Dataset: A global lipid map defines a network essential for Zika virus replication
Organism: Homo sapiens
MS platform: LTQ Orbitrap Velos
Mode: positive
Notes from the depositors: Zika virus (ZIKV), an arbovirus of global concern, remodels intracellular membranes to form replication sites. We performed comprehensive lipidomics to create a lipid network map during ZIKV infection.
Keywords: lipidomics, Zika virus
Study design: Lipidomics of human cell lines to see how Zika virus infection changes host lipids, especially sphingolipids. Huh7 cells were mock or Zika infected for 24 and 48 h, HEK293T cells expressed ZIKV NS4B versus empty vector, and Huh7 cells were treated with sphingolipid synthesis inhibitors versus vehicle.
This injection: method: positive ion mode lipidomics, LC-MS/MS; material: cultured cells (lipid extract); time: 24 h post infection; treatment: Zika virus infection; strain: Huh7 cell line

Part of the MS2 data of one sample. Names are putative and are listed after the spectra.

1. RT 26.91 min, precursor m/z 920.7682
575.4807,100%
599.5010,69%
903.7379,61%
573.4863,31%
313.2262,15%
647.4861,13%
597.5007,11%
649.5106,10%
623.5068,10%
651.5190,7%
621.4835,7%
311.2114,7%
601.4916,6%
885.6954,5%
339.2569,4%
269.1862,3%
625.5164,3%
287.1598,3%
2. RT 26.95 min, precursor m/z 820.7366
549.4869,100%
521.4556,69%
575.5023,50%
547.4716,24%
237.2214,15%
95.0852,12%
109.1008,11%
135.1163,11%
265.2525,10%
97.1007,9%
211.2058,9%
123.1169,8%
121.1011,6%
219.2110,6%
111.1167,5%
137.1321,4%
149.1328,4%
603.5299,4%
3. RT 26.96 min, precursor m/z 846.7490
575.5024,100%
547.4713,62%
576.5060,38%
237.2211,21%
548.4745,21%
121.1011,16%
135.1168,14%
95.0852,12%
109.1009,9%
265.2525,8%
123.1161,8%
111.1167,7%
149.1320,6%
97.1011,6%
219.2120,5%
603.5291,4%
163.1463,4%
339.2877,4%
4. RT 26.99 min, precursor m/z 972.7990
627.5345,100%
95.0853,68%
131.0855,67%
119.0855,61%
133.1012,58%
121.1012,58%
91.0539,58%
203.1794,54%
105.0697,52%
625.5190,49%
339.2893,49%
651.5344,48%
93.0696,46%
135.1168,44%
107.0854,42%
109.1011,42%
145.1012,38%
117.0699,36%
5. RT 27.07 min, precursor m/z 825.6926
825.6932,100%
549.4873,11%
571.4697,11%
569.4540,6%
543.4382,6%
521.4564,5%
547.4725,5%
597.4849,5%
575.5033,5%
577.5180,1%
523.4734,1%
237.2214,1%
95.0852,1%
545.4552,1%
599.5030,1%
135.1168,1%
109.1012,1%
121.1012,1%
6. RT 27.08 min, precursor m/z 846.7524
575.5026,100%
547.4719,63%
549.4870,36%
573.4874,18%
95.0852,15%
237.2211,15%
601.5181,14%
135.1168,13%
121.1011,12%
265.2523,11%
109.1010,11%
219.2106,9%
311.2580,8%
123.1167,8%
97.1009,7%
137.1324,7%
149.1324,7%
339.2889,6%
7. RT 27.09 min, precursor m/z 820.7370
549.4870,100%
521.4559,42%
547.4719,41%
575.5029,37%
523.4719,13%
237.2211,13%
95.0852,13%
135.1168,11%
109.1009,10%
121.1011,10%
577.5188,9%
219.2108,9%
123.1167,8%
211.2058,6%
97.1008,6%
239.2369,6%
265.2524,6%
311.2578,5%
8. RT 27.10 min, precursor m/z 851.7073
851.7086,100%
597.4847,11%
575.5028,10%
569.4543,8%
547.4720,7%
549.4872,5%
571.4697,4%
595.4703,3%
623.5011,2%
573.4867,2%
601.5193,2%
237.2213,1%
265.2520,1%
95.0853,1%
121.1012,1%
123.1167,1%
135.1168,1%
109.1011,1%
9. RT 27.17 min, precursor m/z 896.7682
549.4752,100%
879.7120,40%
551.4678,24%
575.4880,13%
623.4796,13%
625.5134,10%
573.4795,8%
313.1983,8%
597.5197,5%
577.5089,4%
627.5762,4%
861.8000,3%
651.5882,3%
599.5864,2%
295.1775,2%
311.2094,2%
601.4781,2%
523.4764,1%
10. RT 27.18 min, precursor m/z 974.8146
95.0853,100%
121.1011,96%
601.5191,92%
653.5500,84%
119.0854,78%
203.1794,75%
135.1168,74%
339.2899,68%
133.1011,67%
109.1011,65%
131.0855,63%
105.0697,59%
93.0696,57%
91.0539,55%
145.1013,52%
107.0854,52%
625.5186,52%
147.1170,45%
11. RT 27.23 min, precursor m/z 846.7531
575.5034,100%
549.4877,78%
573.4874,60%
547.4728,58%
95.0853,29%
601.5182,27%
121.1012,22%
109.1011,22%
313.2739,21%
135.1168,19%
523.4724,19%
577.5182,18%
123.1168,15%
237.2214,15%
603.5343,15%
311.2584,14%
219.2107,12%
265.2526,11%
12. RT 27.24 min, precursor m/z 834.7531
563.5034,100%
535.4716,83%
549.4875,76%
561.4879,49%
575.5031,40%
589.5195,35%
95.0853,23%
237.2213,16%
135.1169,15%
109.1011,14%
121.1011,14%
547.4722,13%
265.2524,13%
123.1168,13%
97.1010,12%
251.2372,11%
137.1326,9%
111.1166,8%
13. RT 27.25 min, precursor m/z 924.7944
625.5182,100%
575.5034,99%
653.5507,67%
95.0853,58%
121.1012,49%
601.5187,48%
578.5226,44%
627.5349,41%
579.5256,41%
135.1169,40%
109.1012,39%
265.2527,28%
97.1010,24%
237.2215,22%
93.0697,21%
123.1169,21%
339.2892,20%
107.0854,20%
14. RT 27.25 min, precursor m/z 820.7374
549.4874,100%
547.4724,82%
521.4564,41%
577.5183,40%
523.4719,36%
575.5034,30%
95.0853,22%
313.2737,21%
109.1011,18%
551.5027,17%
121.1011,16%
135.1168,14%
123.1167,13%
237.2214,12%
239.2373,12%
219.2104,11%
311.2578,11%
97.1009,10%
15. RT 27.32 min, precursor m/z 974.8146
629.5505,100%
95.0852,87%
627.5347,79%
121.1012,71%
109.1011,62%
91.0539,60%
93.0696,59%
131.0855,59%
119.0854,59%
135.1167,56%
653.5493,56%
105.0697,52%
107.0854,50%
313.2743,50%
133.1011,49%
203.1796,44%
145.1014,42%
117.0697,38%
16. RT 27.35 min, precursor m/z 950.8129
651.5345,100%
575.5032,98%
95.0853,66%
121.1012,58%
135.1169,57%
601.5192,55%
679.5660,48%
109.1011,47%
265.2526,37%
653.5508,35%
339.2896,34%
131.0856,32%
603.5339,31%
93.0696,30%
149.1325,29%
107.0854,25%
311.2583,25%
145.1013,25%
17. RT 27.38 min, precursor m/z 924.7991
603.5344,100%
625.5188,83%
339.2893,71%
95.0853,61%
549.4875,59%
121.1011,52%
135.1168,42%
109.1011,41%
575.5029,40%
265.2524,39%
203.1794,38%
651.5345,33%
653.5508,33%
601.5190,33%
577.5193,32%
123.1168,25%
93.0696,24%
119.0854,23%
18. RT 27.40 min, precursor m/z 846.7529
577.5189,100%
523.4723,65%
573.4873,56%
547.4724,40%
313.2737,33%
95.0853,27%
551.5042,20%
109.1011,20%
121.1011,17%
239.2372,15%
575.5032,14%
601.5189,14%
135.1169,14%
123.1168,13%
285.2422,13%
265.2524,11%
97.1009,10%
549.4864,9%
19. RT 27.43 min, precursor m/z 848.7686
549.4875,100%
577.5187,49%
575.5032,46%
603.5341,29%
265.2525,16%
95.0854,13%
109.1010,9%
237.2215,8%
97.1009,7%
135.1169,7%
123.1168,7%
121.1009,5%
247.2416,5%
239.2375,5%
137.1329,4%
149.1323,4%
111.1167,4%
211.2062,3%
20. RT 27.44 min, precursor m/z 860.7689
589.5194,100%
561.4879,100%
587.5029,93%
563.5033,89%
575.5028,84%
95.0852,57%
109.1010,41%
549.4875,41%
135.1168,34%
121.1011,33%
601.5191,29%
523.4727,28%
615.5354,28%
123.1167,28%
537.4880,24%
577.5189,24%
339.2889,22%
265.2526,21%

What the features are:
1 (920.7682): Lipid: TG 56:8 (C59H98O6, [M+NH4]+).
2 (820.7366): Fragment formulas: 549.4869 C35H65O4+, 521.4556 C33H61O4+. triacylglycerol; TG 48:2; C51H94O6; [M+NH4]+.
3 (846.7490): Assigned ions: 575.5024 C37H67O4+, 547.4713 C35H63O4+, 237.2211 C16H29O+. triacylglycerol; TG 50:3; C53H96O6; [M+NH4]+.
4 (972.7990): triacylglycerol; TG 60:10; C63H102O6; [M+NH4]+.
5 (825.6926): Assigned ions: 569.4540 C35H62NaO4+, 549.4873 C35H65O4+, 543.4382 C33H60NaO4+, 521.4564 C33H61O4+. Ion C51H94NaO6+, likely [M+Na]+ of C51H94O6; structure open. Estimated probability 0.99.
6 (846.7524): Level 3: TG 50:3 | C53H96O6 | [M+NH4]+.
7 (820.7370): Level 3: TG 48:2 | C51H94O6 | [M+NH4]+.
8 (851.7073): Assigned ions: 597.4847 C37H66NaO4+, 575.5028 C37H67O4+. Ion C53H96NaO6+, likely [M+Na]+ of C53H96O6; structure open. Estimated probability 0.97.
9 (896.7682): Composition C57H102NO6+; not identified further.
10 (974.8146): Level 3: TG 60:9 | C63H104O6 | [M+NH4]+.
11 (846.7531): Fragment formulas: 575.5034 C37H67O4+, 573.4874 C37H65O4+, 549.4877 C35H65O4+. Level 3: TG 50:3 | C53H96O6 | [M+NH4]+.
12 (834.7531): Fragments: 563.5034 C36H67O4+, 549.4875 C35H65O4+, 535.4716 C34H63O4+. triacylglycerol; TG 49:2; C52H96O6; [M+NH4]+. Sum composition; the individual chains are not resolved.
13 (924.7944): Assigned ions: 625.5182 C41H69O4+, 575.5034 C37H67O4+. Best ion formula, uncertain: C59H106NO6+.
14 (820.7374): Lipid: TG 48:2 (C51H94O6, [M+NH4]+).
15 (974.8146): Lipid: TG 60:9 (C63H104O6, [M+NH4]+).
16 (950.8129): Lipid: TG 58:7 (C61H104O6, [M+NH4]+).
17 (924.7991): [M+NH4]+ of TG 56:6, C59H102O6 (rule-based lipid annotation). Only the total of carbons and double bonds is known.
18 (846.7529): Main product ions: 577.5189 C37H69O4+, 573.4873 C37H65O4+, 547.4724 C35H63O4+, 523.4723 C33H63O4+, 313.2737 C19H37O3+, 95.0853 C7H11+. triacylglycerol; TG 50:3; C53H96O6; [M+NH4]+.
19 (848.7686): Lipid: TG 50:2 (C53H98O6, [M+NH4]+).
20 (860.7689): Fragments: 589.5194 C38H69O4+, 587.5029 C38H67O4+, 575.5028 C37H67O4+, 563.5033 C36H67O4+, 561.4879 C36H65O4+, 95.0852 C7H11+. [M+NH4]+ of TG 51:3, C54H98O6 (rule-based lipid annotation).
